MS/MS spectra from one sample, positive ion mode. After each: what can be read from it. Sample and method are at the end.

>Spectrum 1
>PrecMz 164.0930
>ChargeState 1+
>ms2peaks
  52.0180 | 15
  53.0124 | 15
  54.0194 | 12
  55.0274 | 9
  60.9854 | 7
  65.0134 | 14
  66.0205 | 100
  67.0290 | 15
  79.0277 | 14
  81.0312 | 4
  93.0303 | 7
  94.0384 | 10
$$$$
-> Ion formula C7H10N5+; adduct and structure open. Confidence 1.00. Retention time: 0.7 min.
Assigned peaks: 52.0180: C3H2N+; 53.0124: C2HN2+; 55.0274: C2H3N2+; 65.0134: C3HN2+; 67.0290: C3H3N2+; 79.0277: C4H3N2+; 94.0384: C4H4N3+

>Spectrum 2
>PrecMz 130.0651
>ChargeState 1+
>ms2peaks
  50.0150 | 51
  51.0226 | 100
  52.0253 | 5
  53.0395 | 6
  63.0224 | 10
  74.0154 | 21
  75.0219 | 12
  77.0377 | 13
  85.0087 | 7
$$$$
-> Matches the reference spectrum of Quinoline. Formula C9H7N, ion [M+H]+, structure c1ccc2ncccc2c1. (Organoheterocyclic compounds > Quinolines and derivatives). Retention time: 0.8 min.
Assigned peaks: 51.0226: C4H3+; 63.0224: C5H3+; 77.0377: C6H5+ phenyl

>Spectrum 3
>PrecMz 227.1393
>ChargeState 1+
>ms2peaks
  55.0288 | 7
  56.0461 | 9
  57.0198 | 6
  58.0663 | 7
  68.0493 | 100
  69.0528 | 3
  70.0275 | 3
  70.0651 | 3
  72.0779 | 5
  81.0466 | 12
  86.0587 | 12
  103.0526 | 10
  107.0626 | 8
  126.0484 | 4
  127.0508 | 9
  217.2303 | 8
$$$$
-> Ion C11H19N2O3+, likely [M+H]+ of C11H18N2O3; structure open. Confidence 0.93. Retention time: 0.9 min.
Ranked candidates for C11H18N2O3 [M+H]+: CC(C)CC1NC(=O)C2C(O)CCN2C1=O 0.10; cyclo(L-Leu-L-4-Hyp), CC(C)CC1NC(=O)C2CC(O)CN2C1=O 0.09; CCC(C)C1NC(=O)C2C(O)CCN2C1=O 0.06; CCC(C)C1NC(=O)C2CC(O)CN2C1=O 0.04; something else 0.71
Assigned peaks: 55.0288: C2H3N2+; 58.0663: C3H8N+; 68.0493: C4H6N+; 86.0587: C4H8NO+; 103.0526: C8H7+; 127.0508: C5H7N2O2+

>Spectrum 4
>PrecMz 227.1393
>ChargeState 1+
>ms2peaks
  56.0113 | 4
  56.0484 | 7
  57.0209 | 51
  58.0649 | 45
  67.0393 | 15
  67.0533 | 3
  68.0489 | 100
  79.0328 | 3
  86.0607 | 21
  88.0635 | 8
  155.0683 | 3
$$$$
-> Ion C11H19N2O3+, likely [M+H]+ of C11H18N2O3; structure open. Confidence 0.95. Retention time: 0.9 min.
Ranked candidates for C11H18N2O3 [M+H]+: CC(C)CC1NC(=O)C2C(O)CCN2C1=O 0.10; cyclo(L-Leu-L-4-Hyp), CC(C)CC1NC(=O)C2CC(O)CN2C1=O 0.09; CCC(C)C1NC(=O)C2C(O)CCN2C1=O 0.06; CCC(C)C1NC(=O)C2CC(O)CN2C1=O 0.04; something else 0.71
Assigned peaks: 56.0113: C2H2NO+; 56.0484: C3H6N+; 58.0649: C3H8N+; 68.0489: C4H6N+; 86.0607: C4H8NO+

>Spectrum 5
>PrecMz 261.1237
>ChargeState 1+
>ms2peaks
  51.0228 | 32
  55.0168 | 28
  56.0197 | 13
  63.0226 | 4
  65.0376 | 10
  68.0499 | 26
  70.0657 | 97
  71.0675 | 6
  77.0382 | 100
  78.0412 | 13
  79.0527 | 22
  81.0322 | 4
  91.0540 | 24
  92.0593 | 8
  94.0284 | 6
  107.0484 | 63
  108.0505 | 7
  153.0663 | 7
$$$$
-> cyclo(tyrosyl-prolyl), O=C1NC(Cc2ccc(O)cc2)C(=O)N2CCCC12 or a close isomer (C14H16N2O3, [M+H]+). Class: Carboxylic acids and derivatives. Confidence 0.92. Retention time: 0.9 min.
Ranked candidates for C14H16N2O3 [M+H]+: cyclo(tyrosyl-prolyl), O=C1NC(Cc2ccc(O)cc2)C(=O)N2CCCC12 0.92; something else 0.08
Assigned peaks: 51.0228: C4H3+; 55.0168: C3H3O+; 65.0376: C5H5+; 68.0499: C4H6N+; 70.0657: C4H8N+; 77.0382: C6H5+; 79.0527: C6H7+; 91.0540: C7H7+; 94.0284: C5H4NO+; 107.0484: C7H7O+; 153.0663: C7H9N2O2+

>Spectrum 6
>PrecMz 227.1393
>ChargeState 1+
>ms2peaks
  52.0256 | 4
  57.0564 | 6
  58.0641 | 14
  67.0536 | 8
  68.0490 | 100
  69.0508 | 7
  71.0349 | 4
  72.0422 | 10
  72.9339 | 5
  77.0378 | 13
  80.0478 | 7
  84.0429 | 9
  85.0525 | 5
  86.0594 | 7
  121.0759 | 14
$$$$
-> Ion C11H19N2O3+, likely [M+H]+ of C11H18N2O3; structure open. Confidence 0.92. Retention time: 1.0 min.
Ranked candidates for C11H18N2O3 [M+H]+: CC(C)CC1NC(=O)C2C(O)CCN2C1=O 0.10; cyclo(L-Leu-L-4-Hyp), CC(C)CC1NC(=O)C2CC(O)CN2C1=O 0.09; CCC(C)C1NC(=O)C2C(O)CCN2C1=O 0.06; CCC(C)C1NC(=O)C2CC(O)CN2C1=O 0.04; something else 0.71
Assigned peaks: 58.0641: C3H8N+; 67.0536: C5H7+; 68.0490: C4H6N+; 77.0378: C6H5+; 80.0478: C5H6N+; 84.0429: C4H6NO+; 86.0594: C4H8NO+; 121.0759: C7H9N2+

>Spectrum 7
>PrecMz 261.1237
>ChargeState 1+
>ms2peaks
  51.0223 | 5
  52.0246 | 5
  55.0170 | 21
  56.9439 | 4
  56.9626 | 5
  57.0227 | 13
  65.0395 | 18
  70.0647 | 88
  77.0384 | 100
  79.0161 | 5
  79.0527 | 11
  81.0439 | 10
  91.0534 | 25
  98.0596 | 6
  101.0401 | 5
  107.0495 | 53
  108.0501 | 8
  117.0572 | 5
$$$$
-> cyclo(tyrosyl-prolyl), O=C1NC(Cc2ccc(O)cc2)C(=O)N2CCCC12 or a close isomer (C14H16N2O3, [M+H]+). Class: Carboxylic acids and derivatives. Confidence 0.90. Retention time: 1.0 min.
Ranked candidates for C14H16N2O3 [M+H]+: cyclo(tyrosyl-prolyl), O=C1NC(Cc2ccc(O)cc2)C(=O)N2CCCC12 0.90; something else 0.10
Assigned peaks: 51.0223: C4H3+; 55.0170: C3H3O+; 65.0395: C5H5+; 70.0647: C4H8N+; 77.0384: C6H5+; 79.0161: C5H3O+; 79.0527: C6H7+; 81.0439: C4H5N2+; 91.0534: C7H7+; 98.0596: C5H8NO+; 107.0495: C7H7O+

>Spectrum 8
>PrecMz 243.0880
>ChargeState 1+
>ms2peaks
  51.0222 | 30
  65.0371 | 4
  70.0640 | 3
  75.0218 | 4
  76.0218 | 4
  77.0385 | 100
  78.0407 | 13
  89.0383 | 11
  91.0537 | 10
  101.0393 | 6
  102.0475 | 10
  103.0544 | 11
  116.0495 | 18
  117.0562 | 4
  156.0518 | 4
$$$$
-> [M+H]+ of C12H10N4O2. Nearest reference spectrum lumichrome, Cc1cc2nc3nc(O)nc(O)c3nc2cc1C; the fit is partial, so an isomer is as likely. Retention time: 1.3 min.
Assigned peaks: 51.0222: C4H3+; 65.0371: C5H5+; 77.0385: C6H5+; 89.0383: C7H5+; 91.0537: C7H7+; 101.0393: C8H5+; 103.0544: C8H7+; 116.0495: C8H6N+

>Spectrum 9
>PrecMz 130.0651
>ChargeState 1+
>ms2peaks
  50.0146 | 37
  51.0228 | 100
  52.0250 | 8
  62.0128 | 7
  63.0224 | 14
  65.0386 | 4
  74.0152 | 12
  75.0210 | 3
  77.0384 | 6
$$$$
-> [M+H]+ of Quinoline (C9H7N); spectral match. c1ccc2ncccc2c1. Belongs to Organoheterocyclic compounds > Quinolines and derivatives. Retention time: 1.3 min.
Assigned peaks: 51.0228: C4H3+; 63.0224: C5H3+; 77.0384: C6H5+ phenyl

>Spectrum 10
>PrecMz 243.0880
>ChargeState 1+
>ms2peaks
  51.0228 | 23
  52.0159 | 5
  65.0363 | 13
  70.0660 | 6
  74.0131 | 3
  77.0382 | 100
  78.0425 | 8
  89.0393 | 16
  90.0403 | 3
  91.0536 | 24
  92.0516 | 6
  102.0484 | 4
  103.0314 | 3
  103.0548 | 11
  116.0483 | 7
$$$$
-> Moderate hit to lumichrome, Cc1cc2nc3nc(O)nc(O)c3nc2cc1C; C12H10N4O2 as [M+H]+. The formula is firmer than the structure. Retention time: 1.3 min.
Assigned peaks: 51.0228: C4H3+; 77.0382: C6H5+; 89.0393: C7H5+; 91.0536: C7H7+; 103.0548: C8H7+; 116.0483: C8H6N+

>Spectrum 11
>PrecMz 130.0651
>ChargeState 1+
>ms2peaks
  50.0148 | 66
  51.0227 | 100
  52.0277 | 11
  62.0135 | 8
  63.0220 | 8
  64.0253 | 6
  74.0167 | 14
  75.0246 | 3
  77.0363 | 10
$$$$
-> [M+H]+ of Quinoline (C9H7N); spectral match. c1ccc2ncccc2c1. (Organoheterocyclic compounds / Quinolines and derivatives). Retention time: 1.3 min.
Assigned peaks: 51.0227: C4H3+; 63.0220: C5H3+

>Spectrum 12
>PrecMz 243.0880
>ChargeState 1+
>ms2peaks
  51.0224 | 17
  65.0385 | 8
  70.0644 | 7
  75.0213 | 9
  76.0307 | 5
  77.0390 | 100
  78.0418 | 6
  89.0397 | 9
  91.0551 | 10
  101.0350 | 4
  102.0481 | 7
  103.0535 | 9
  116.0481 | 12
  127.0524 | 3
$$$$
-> Level 3: C12H10N4O2 | [M+H]+ | lumichrome or isomer | Cc1cc2nc3nc(O)nc(O)c3nc2cc1C. Retention time: 1.3 min.
Assigned peaks: 51.0224: C4H3+; 65.0385: C5H5+; 77.0390: C6H5+; 89.0397: C7H5+; 91.0551: C7H7+; 101.0350: C3H5N2O2+; 103.0535: C8H7+; 116.0481: C8H6N+

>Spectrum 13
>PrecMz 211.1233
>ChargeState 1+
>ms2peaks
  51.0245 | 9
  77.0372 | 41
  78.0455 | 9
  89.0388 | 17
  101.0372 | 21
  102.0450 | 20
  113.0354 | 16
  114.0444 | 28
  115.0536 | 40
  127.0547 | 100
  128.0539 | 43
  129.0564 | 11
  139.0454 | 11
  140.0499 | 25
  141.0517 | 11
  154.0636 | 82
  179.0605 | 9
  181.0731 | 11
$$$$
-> Ion C14H15N2+, likely [M+H]+ of C14H14N2; structure open. Confidence 0.95. Retention time: 1.3 min.
Ranked candidates for C14H14N2 [M+H]+: 1-propyl-9H-pyrido[3,4-b]indole, CCCc1nccc2c1[nH]c1ccccc12 0.41; something else 0.59
Assigned peaks: 77.0372: C6H5+; 89.0388: C7H5+; 101.0372: C8H5+; 115.0536: C9H7+; 127.0547: C10H7+; 140.0499: C10H6N+; 154.0636: C11H8N+

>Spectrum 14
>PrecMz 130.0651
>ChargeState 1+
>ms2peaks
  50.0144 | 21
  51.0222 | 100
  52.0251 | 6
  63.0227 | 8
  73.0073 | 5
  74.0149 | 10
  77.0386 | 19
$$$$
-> Level 2: Quinoline | C9H7N | [M+H]+ | c1ccc2ncccc2c1. Retention time: 1.3 min.
Assigned peaks: 51.0222: C4H3+; 63.0227: C5H3+; 77.0386: C6H5+ phenyl

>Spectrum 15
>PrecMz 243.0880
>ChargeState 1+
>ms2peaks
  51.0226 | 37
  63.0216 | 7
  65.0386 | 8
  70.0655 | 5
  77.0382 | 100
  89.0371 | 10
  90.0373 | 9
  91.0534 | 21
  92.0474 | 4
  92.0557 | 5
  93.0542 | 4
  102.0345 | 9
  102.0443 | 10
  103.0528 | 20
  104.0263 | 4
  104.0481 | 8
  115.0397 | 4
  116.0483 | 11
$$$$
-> Formula C12H10N4O2, ion [M+H]+. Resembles lumichrome (Cc1cc2nc3nc(O)nc(O)c3nc2cc1C) but not peak for peak; possibly an isomer. Retention time: 1.3 min.
Assigned peaks: 51.0226: C4H3+; 63.0216: C5H3+; 65.0386: C5H5+; 77.0382: C6H5+; 89.0371: C7H5+; 91.0534: C7H7+; 102.0345: C7H4N+; 103.0528: C8H7+; 104.0481: C7H6N+; 116.0483: C8H6N+

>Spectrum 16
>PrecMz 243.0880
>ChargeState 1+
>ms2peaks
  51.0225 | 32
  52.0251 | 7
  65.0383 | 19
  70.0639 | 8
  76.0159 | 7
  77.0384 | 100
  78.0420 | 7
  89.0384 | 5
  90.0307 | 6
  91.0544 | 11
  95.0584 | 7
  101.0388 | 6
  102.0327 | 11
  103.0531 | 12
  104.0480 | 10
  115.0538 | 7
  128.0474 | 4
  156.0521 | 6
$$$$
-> Level 3: C12H10N4O2 | [M+H]+ | lumichrome or isomer | Cc1cc2nc3nc(O)nc(O)c3nc2cc1C. Retention time: 1.3 min.
Assigned peaks: 51.0225: C4H3+; 65.0383: C5H5+; 77.0384: C6H5+; 89.0384: C7H5+; 91.0544: C7H7+; 101.0388: C8H5+; 102.0327: C7H4N+; 103.0531: C8H7+; 104.0480: C7H6N+

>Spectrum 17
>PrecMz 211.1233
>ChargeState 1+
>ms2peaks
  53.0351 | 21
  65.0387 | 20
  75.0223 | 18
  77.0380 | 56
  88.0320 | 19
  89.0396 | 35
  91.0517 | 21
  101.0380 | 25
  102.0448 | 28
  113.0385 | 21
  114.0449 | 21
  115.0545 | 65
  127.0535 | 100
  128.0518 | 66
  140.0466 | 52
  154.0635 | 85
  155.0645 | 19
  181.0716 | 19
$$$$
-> Ion C14H15N2+, likely [M+H]+ of C14H14N2; structure open. Confidence 0.94. Retention time: 1.3 min.
Ranked candidates for C14H14N2 [M+H]+: 1-propyl-9H-pyrido[3,4-b]indole, CCCc1nccc2c1[nH]c1ccccc12 0.41; something else 0.59
Assigned peaks: 65.0387: C5H5+; 77.0380: C6H5+; 89.0396: C7H5+; 101.0380: C8H5+; 113.0385: C9H5+; 115.0545: C9H7+; 127.0535: C10H7+; 154.0635: C11H8N+

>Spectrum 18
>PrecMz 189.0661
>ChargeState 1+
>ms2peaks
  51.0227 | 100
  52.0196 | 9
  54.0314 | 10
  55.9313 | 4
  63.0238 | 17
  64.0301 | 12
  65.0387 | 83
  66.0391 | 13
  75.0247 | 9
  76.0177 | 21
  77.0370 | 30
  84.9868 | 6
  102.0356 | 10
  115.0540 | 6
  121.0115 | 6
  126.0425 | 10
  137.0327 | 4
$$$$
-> Ion C10H9N2O2+, likely [M+H]+ of C10H8N2O2; structure open. Confidence 0.96. Retention time: 1.4 min.
Ranked candidates for C10H8N2O2 [M+H]+: 6-hydroxy-2-phenylpyridazin-3-one, O=c1ccc(O)nn1-c1ccccc1 0.18; 2-Acetyl-4(3H)-quinazolinone, CC(=O)c1nc2ccccc2c(=O)[nH]1 0.06; something else 0.76
Assigned peaks: 51.0227: C4H3+; 52.0196: C3H2N+; 63.0238: C5H3+; 65.0387: C5H5+; 77.0370: C6H5+; 115.0540: C9H7+

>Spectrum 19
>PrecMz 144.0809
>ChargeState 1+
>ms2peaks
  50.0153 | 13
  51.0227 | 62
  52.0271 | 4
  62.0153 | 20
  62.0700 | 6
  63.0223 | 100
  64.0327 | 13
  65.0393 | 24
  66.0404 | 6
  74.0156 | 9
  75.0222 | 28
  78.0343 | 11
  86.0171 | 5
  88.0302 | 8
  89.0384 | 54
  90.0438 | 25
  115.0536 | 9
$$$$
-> Ion formula C10H10N+; adduct and structure open. Class: Quinolines and derivatives. Confidence 1.00. Retention time: 1.4 min.
Assigned peaks: 51.0227: C4H3+; 63.0223: C5H3+; 65.0393: C5H5+; 78.0343: C5H4N+; 89.0384: C7H5+; 115.0536: C9H7+

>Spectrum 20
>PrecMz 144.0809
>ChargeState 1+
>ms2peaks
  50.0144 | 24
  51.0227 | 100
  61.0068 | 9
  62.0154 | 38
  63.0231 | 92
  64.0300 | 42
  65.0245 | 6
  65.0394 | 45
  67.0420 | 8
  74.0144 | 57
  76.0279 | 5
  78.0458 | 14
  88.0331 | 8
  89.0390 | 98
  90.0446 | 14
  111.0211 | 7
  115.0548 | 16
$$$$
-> Ion formula C10H10N+; adduct and structure open. Confidence 1.00. Retention time: 1.4 min.
Assigned peaks: 51.0227: C4H3+; 63.0231: C5H3+; 65.0394: C5H5+; 89.0390: C7H5+; 115.0548: C9H7+

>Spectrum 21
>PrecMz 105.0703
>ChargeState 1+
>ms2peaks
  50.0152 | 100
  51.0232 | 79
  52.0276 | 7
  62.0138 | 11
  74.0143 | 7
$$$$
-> Ion formula C8H9+; adduct and structure open. Confidence 1.00. Retention time: 1.4 min.
Assigned peaks: 51.0232: C4H3+

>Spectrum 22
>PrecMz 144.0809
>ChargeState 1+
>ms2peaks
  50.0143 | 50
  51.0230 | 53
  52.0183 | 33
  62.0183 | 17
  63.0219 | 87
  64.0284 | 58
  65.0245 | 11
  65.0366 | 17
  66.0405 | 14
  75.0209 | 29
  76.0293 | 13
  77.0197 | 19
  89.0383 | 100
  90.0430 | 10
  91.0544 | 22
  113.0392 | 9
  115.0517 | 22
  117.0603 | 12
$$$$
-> Ion formula C10H10N+; adduct and structure open. Class: Quinolines and derivatives. Confidence 1.00. Retention time: 1.4 min.
Assigned peaks: 51.0230: C4H3+; 52.0183: C3H2N+; 63.0219: C5H3+; 89.0383: C7H5+; 91.0544: C7H7+; 113.0392: C9H5+

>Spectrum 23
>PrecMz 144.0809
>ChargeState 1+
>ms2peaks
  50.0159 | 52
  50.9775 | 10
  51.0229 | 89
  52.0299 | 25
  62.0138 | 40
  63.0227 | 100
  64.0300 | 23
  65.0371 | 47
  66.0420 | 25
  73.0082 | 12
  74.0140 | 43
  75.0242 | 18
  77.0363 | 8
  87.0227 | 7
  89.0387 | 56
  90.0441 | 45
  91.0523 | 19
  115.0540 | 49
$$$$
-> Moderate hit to 2-Methylquinoline, Cc1ccc2ccccc2n1; C10H9N as [M+H]+. The formula is firmer than the structure. Retention time: 1.5 min.
Assigned peaks: 51.0229: C4H3+; 63.0227: C5H3+; 65.0371: C5H5+; 89.0387: C7H5+; 115.0540: C9H7+

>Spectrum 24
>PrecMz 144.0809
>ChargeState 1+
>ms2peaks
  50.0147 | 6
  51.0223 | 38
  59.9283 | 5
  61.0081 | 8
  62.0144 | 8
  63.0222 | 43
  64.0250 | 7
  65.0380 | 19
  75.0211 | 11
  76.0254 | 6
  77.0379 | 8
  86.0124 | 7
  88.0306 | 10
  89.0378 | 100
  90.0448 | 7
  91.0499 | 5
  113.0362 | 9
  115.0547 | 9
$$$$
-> Ion formula C10H10N+; adduct and structure open. Class: Quinolines and derivatives. Confidence 1.00. Retention time: 1.5 min.
Assigned peaks: 51.0223: C4H3+; 63.0222: C5H3+; 65.0380: C5H5+; 77.0379: C6H5+; 89.0378: C7H5+; 115.0547: C9H7+

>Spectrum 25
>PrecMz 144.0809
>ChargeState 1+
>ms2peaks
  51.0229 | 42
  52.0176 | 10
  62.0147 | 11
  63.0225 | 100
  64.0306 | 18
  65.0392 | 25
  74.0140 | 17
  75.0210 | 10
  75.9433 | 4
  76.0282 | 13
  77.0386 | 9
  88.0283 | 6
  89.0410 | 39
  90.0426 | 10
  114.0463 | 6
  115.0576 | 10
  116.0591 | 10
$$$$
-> Ion formula C10H10N+; adduct and structure open. Class: Quinolines and derivatives. Confidence 1.00. Retention time: 1.5 min.
Assigned peaks: 51.0229: C4H3+; 52.0176: C3H2N+; 63.0225: C5H3+; 65.0392: C5H5+; 77.0386: C6H5+

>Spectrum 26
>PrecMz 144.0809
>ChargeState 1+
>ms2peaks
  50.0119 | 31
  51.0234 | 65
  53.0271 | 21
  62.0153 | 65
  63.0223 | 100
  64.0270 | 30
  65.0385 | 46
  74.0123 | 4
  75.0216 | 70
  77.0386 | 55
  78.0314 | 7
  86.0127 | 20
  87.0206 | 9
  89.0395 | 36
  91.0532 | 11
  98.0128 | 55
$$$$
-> Ion formula C10H10N+; adduct and structure open. Confidence 0.95. Retention time: 1.5 min.
Assigned peaks: 51.0234: C4H3+; 63.0223: C5H3+; 65.0385: C5H5+; 77.0386: C6H5+; 89.0395: C7H5+; 91.0532: C7H7+

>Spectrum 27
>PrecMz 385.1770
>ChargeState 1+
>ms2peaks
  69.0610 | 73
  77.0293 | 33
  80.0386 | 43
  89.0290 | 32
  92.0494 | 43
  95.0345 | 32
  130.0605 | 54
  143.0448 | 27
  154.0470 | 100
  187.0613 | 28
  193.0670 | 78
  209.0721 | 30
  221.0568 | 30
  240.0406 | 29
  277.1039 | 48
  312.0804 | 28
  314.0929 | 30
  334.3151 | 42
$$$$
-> No annotation. Retention time: 1.5 min.

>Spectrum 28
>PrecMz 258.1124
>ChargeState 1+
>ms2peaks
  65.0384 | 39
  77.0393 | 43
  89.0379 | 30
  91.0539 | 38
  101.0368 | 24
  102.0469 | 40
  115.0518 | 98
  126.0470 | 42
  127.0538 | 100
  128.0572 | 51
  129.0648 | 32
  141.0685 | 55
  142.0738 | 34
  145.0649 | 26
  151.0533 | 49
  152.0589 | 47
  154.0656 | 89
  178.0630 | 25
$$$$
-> Ion C15H16NO3+, likely [M+H]+ of C15H15NO3; structure open. Confidence 0.91. Retention time: 1.5 min.
Assigned peaks: 65.0384: C5H5+; 77.0393: C6H5+; 89.0379: C7H5+; 91.0539: C7H7+; 101.0368: C8H5+; 127.0538: C10H7+; 141.0685: C11H9+; 145.0649: C10H9O+; 151.0533: C12H7+; 154.0656: C11H8N+; 178.0630: C13H8N+

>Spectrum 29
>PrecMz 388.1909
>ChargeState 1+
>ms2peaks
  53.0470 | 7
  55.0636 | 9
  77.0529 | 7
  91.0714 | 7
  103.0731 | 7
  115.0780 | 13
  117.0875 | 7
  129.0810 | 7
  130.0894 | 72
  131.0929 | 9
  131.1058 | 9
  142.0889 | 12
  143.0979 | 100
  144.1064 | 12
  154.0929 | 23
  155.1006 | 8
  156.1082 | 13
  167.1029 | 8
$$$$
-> No confident match or formula. Retention time: 1.6 min.

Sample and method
Source: Antarctic bacteria
MS platform: Agilent QTOF
Medium: M1
Dataset: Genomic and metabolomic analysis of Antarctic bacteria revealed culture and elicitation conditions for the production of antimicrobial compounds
Tags: Metabolome, Antarctic, Bacteria
MassIVE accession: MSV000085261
